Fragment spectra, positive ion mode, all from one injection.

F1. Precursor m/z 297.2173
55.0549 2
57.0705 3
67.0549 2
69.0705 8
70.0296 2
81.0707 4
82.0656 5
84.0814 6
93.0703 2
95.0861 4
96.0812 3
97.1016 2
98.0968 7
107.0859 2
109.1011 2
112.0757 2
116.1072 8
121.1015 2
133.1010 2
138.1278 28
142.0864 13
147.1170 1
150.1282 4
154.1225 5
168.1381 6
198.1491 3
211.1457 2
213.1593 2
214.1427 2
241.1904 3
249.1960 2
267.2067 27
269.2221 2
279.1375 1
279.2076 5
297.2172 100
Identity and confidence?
Composition C16H29N2O3+; not identified further. tR 546 s.
Fragment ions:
297.2172 C16H29N2O3+ precursor
279.2076 C16H27N2O2+ (H2O lost)
269.2221 C15H29N2O2+ (CO lost)
267.2067 C15H27N2O2+ (CH2O lost)
249.1960 C15H25N2O+ (CH4O2 lost)
198.1491 C11H20NO2+ (C5H9NO lost)
168.1381 C10H18NO+
154.1225 C9H16NO+
150.1282 C10H16N+
147.1170 C11H15+
142.0864 C7H12NO2+
138.1278 C9H16N+
133.1010 C10H13+
121.1015 C9H13+
116.1072 C6H14NO+
112.0757 C6H10NO+
109.1011 C8H13+
107.0859 C8H11+
98.0968 C6H12N+
97.1016 C7H13+
96.0812 C6H10N+
95.0861 C7H11+
93.0703 C7H9+
84.0814 C5H10N+
82.0656 C5H8N+
81.0707 C6H9+
70.0296 C3H4NO+
69.0705 C5H9+
67.0549 C5H7+
57.0705 C4H9+
55.0549 C4H7+

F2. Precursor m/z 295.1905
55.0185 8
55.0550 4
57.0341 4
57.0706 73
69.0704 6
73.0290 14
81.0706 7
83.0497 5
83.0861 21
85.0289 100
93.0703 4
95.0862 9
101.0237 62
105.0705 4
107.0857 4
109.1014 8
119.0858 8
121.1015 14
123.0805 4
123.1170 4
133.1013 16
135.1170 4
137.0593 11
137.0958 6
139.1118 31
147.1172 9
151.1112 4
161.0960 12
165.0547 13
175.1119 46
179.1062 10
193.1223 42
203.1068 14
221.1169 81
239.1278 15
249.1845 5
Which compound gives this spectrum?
Composition C17H27O4+; not identified further. tR 549 s.
Fragment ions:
239.1278 C13H19O4+ (C4H8 lost)
221.1169 C13H17O3+ (C4H10O lost)
193.1223 C12H17O2+
179.1062 C11H15O2+
175.1119 C12H15O+
165.0547 C9H9O3+
161.0960 C11H13O+
147.1172 C11H15+
139.1118 C9H15O+
137.0958 C9H13O+
137.0593 C8H9O2+
133.1013 C10H13+
123.0805 C8H11O+
121.1015 C9H13+
119.0858 C9H11+
109.1014 C8H13+
107.0857 C8H11+
101.0237 C4H5O3+
95.0862 C7H11+
93.0703 C7H9+
85.0289 C4H5O2+
83.0861 C6H11+
83.0497 C5H7O+
81.0706 C6H9+
73.0290 C3H5O2+
69.0704 C5H9+
57.0706 C4H9+
57.0341 C3H5O+
55.0550 C4H7+
55.0185 C3H3O+

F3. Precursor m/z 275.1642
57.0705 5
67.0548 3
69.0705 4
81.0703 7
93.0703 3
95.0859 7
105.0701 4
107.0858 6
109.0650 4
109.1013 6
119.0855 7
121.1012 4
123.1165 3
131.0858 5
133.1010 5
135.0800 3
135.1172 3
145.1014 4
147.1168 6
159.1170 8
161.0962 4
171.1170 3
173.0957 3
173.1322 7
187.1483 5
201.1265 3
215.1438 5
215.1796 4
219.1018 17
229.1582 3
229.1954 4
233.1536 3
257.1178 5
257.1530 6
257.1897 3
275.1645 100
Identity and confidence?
Composition C17H23O3+; not identified further. tR 549 s.
Fragment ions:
275.1645 C17H23O3+ precursor
233.1536 C15H21O2+ (C2H2O lost)
219.1018 C13H15O3+ (C4H8 lost)
215.1438 C15H19O+ (C2H4O2 lost)
187.1483 C14H19+ (C3H4O3 lost)
173.1322 C13H17+
173.0957 C12H13O+
171.1170 C13H15+
161.0962 C11H13O+
159.1170 C12H15+
147.1168 C11H15+
145.1014 C11H13+
135.1172 C10H15+
135.0800 C9H11O+
133.1010 C10H13+
131.0858 C10H11+
123.1165 C9H15+
121.1012 C9H13+
119.0855 C9H11+
109.1013 C8H13+
109.0650 C7H9O+
107.0858 C8H11+
105.0701 C8H9+
95.0859 C7H11+
93.0703 C7H9+
81.0703 C6H9+
69.0705 C5H9+
67.0548 C5H7+
57.0705 C4H9+

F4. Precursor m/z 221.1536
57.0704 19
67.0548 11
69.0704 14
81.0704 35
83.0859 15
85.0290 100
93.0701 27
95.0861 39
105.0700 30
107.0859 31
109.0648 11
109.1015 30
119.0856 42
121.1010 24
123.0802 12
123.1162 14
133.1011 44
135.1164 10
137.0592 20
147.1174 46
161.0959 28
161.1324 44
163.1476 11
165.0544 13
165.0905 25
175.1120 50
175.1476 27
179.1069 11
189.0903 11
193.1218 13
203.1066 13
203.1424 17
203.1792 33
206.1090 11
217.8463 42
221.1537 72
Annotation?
Composition C14H21O2+; not identified further. tR 550 s.
Fragment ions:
221.1537 C14H21O2+ precursor
179.1069 C11H15O2+ (C3H6 lost)
175.1476 C13H19+ (CH2O2 lost)
175.1120 C12H15O+ (C2H6O lost)
165.0905 C10H13O2+ (C4H8 lost)
161.1324 C12H17+ (C2H4O2 lost)
161.0959 C11H13O+ (C3H8O lost)
147.1174 C11H15+ (C3H6O2 lost)
137.0592 C8H9O2+ (C6H12 lost)
135.1164 C10H15+ (C4H6O2 lost)
133.1011 C10H13+ (C4H8O2 lost)
123.1162 C9H15+ (C5H6O2 lost)
123.0802 C8H11O+ (C6H10O lost)
121.1010 C9H13+
119.0856 C9H11+
109.1015 C8H13+
109.0648 C7H9O+
107.0859 C8H11+
105.0700 C8H9+
95.0861 C7H11+
93.0701 C7H9+
85.0290 C4H5O2+
83.0859 C6H11+
81.0704 C6H9+
69.0704 C5H9+
67.0548 C5H7+
57.0704 C4H9+

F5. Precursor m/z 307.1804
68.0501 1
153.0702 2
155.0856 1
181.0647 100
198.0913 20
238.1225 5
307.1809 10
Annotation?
Composition C20H23N2O+; not identified further. tR 551 s.
Fragment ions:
307.1809 C20H23N2O+ precursor
238.1225 C16H16NO+ (C4H7N lost)
198.0913 C13H12NO+
181.0647 C13H9O+

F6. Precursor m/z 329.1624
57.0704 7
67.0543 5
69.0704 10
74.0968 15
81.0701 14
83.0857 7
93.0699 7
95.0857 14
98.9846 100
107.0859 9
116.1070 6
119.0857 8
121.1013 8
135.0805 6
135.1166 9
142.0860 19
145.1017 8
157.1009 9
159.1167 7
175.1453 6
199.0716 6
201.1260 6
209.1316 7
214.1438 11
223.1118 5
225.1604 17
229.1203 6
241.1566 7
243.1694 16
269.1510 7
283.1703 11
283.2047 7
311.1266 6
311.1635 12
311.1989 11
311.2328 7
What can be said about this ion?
Composition C20H22N2NaO+; not identified further. Another ion of the same compound would help confirm this. tR 552 s.
Fragment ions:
223.1118 C16H15O+
201.1260 C12H18NaO+
159.1167 C12H15+
157.1009 C12H13+
145.1017 C11H13+
135.1166 C10H15+
135.0805 C9H11O+
121.1013 C9H13+
119.0857 C9H11+
116.1070 C6H14NO+
107.0859 C8H11+
95.0857 C7H11+
93.0699 C7H9+
83.0857 C6H11+
81.0701 C6H9+
74.0968 C4H12N+
69.0704 C5H9+
67.0543 C5H7+
57.0704 C4H9+

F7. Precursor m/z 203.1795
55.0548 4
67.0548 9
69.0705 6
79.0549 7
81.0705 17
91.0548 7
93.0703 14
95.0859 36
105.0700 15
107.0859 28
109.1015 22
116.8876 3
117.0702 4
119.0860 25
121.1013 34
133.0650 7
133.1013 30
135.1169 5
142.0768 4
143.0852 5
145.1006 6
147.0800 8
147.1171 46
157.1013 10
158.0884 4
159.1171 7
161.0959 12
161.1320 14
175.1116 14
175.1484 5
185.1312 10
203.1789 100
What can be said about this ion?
Composition C15H23+; not identified further. tR 552 s.
Fragment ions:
203.1789 C15H23+ precursor
175.1484 C13H19+ (C2H4 lost)
161.1320 C12H17+ (C3H6 lost)
159.1171 C12H15+ (C3H8 lost)
147.1171 C11H15+ (C4H8 lost)
135.1169 C10H15+ (C5H8 lost)
133.1013 C10H13+ (C5H10 lost)
121.1013 C9H13+ (C6H10 lost)
119.0860 C9H11+ (C6H12 lost)
117.0702 C9H9+ (C6H14 lost)
109.1015 C8H13+ (C7H10 lost)
107.0859 C8H11+ (C7H12 lost)
105.0700 C8H9+ (C7H14 lost)
95.0859 C7H11+
93.0703 C7H9+
91.0548 C7H7+
81.0705 C6H9+
79.0549 C6H7+
69.0705 C5H9+
67.0548 C5H7+
55.0548 C4H7+

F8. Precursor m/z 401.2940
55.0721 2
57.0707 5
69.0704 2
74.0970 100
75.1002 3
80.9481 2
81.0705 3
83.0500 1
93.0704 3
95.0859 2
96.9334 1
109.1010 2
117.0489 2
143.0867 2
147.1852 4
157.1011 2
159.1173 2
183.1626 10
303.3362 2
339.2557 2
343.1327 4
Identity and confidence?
Not annotated. tR 552 s.

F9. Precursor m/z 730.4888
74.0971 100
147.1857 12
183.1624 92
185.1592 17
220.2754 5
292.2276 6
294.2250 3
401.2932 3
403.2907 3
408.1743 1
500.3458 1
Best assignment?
Unknown. tR 556 s.

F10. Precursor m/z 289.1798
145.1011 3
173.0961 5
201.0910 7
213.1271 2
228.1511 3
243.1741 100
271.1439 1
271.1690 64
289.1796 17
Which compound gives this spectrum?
Likely formula C18H24O3 ([M+H]+, ion C18H25O3+). tR 567 s.
Fragment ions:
289.1796 C18H25O3+ precursor
243.1741 C17H23O+ (CH2O2 lost)
201.0910 C13H13O2+ (C5H12O lost)
173.0961 C12H13O+

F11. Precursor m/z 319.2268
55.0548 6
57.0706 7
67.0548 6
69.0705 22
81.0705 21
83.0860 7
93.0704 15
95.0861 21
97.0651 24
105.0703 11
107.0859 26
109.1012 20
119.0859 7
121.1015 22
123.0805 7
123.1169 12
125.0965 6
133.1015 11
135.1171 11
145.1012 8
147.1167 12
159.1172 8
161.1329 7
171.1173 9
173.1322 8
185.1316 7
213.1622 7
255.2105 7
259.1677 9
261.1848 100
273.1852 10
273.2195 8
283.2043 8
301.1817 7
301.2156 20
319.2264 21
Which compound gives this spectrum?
Composition C20H31O3+; not identified further. tR 567 s.
Fragment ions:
319.2264 C20H31O3+ precursor
273.1852 C18H25O2+ (C2H6O lost)
261.1848 C17H25O2+ (C3H6O lost)
255.2105 C19H27+ (CH2O2 + H2O lost)
173.1322 C13H17+
171.1173 C13H15+
161.1329 C12H17+
159.1172 C12H15+
147.1167 C11H15+
145.1012 C11H13+
135.1171 C10H15+
133.1015 C10H13+
125.0965 C8H13O+
123.1169 C9H15+
123.0805 C8H11O+
121.1015 C9H13+
119.0859 C9H11+
109.1012 C8H13+
107.0859 C8H11+
105.0703 C8H9+
97.0651 C6H9O+
95.0861 C7H11+
93.0704 C7H9+
83.0860 C6H11+
81.0705 C6H9+
69.0705 C5H9+
67.0548 C5H7+
57.0706 C4H9+
55.0548 C4H7+

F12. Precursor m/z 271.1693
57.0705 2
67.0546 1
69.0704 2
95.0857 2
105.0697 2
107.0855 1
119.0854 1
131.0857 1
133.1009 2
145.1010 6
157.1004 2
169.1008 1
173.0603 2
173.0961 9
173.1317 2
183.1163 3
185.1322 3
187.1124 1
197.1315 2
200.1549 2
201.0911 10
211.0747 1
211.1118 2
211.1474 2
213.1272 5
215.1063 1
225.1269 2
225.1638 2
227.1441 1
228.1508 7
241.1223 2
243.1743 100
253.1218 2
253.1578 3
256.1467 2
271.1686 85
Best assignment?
Composition C18H23O2+; not identified further. tR 567 s.
Fragment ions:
271.1686 C18H23O2+ precursor
243.1743 C17H23O+ (CO lost)
213.1272 C15H17O+ (C3H6O lost)
201.0911 C13H13O2+ (C5H10 lost)
173.0961 C12H13O+ (C6H10O lost)
145.1010 C11H13+

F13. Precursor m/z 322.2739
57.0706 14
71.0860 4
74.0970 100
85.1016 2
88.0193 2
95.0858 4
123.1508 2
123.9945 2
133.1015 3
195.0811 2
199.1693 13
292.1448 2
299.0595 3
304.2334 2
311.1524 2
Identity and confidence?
Composition C20H36NO2+; not identified further. tR 568 s.
Fragment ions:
199.1693 C12H23O2+
95.0858 C7H11+
74.0970 C4H12N+
57.0706 C4H9+

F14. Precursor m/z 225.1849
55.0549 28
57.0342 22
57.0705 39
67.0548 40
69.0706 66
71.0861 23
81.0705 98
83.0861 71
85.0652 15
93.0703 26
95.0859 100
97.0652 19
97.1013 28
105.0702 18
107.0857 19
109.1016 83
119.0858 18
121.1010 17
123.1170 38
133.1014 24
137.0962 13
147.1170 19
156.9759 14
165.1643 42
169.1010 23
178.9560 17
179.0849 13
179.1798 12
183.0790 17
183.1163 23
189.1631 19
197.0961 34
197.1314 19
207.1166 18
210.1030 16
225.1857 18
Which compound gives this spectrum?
Composition C14H25O2+; not identified further. tR 571 s.
Fragment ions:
225.1857 C14H25O2+ precursor
179.1798 C13H23+ (CH2O2 lost)
165.1643 C12H21+ (C2H4O2 lost)
147.1170 C11H15+ (C3H10O2 lost)
137.0962 C9H13O+ (C5H12O lost)
123.1170 C9H15+
121.1010 C9H13+
119.0858 C9H11+
109.1016 C8H13+
107.0857 C8H11+
105.0702 C8H9+
97.1013 C7H13+
97.0652 C6H9O+
95.0859 C7H11+
93.0703 C7H9+
85.0652 C5H9O+
83.0861 C6H11+
81.0705 C6H9+
71.0861 C5H11+
69.0706 C5H9+
67.0548 C5H7+
57.0705 C4H9+
57.0342 C3H5O+
55.0549 C4H7+

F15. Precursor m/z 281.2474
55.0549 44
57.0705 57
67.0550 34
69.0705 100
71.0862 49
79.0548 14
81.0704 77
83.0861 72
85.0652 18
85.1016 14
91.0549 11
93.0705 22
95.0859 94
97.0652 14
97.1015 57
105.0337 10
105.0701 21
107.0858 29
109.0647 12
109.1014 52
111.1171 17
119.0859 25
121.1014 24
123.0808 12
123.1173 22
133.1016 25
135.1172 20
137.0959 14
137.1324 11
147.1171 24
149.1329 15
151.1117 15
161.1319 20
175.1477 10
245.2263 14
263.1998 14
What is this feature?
Composition C18H33O2+; not identified further. Class: Fatty Acyls. tR 573 s.
Fragment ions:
245.2263 C18H29+ (2 H2O lost)
151.1117 C10H15O+
149.1329 C11H17+
147.1171 C11H15+
137.1324 C10H17+
137.0959 C9H13O+
135.1172 C10H15+
133.1016 C10H13+
123.1173 C9H15+
123.0808 C8H11O+
121.1014 C9H13+
119.0859 C9H11+
111.1171 C8H15+
109.1014 C8H13+
109.0647 C7H9O+
107.0858 C8H11+
105.0701 C8H9+
97.1015 C7H13+
97.0652 C6H9O+
95.0859 C7H11+
93.0705 C7H9+
91.0549 C7H7+
85.1016 C6H13+
85.0652 C5H9O+
83.0861 C6H11+
81.0704 C6H9+
79.0548 C6H7+
71.0862 C5H11+
69.0705 C5H9+
67.0550 C5H7+
57.0705 C4H9+
55.0549 C4H7+

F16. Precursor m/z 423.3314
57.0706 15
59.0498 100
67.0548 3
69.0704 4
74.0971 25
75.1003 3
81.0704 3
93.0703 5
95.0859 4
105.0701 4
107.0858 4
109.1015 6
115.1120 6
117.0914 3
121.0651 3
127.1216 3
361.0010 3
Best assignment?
Composition C22H47O7+; not identified further. Class: Organooxygen compounds. tR 574 s.
Chance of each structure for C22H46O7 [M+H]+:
CCCCOCC(C)OCC(C)OCC(C)OCC(C)OCC(C)OCC(C)O, p=22%
CCCCOC(C)COC(C)COC(C)COC(C)COC(C)COC(C)CO, p=6%
CC(C)COC(C)COC(C)COC(C)COC(C)COC(C)COC(C)CO, p=5%
something else, p=67%
Fragment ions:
115.1120 C7H15O+
109.1015 C8H13+
107.0858 C8H11+
93.0703 C7H9+
69.0704 C5H9+
59.0498 C3H7O+
57.0706 C4H9+

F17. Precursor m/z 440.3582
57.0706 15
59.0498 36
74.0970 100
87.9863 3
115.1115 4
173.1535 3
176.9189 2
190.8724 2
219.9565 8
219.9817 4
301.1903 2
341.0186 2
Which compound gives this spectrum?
Composition C22H50NO7+; not identified further. Another ion of the same compound would help confirm this. tR 574 s.
Fragment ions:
115.1115 C7H15O+
59.0498 C3H7O+
57.0706 C4H9+

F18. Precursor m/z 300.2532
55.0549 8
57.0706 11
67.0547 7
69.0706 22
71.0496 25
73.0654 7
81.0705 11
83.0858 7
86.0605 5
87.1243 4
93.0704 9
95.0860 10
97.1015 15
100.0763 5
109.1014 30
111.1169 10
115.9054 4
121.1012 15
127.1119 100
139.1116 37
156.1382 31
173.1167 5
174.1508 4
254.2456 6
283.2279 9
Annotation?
Composition C17H34NO3+; not identified further. tR 576 s.
Fragment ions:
283.2279 C17H31O3+ (NH3 lost)
156.1382 C9H18NO+
139.1116 C9H15O+
127.1119 C8H15O+
121.1012 C9H13+
111.1169 C8H15+
109.1014 C8H13+
97.1015 C7H13+
95.0860 C7H11+
93.0704 C7H9+
83.0858 C6H11+
81.0705 C6H9+
73.0654 C4H9O+
71.0496 C4H7O+
69.0706 C5H9+
67.0547 C5H7+
57.0706 C4H9+
55.0549 C4H7+

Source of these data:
Source given for the study: environmental samples
MS platform: Q Exactive
Method: LC-MS/MS positive mode, Q Exactive
Setting: CTD cast seawater
Material: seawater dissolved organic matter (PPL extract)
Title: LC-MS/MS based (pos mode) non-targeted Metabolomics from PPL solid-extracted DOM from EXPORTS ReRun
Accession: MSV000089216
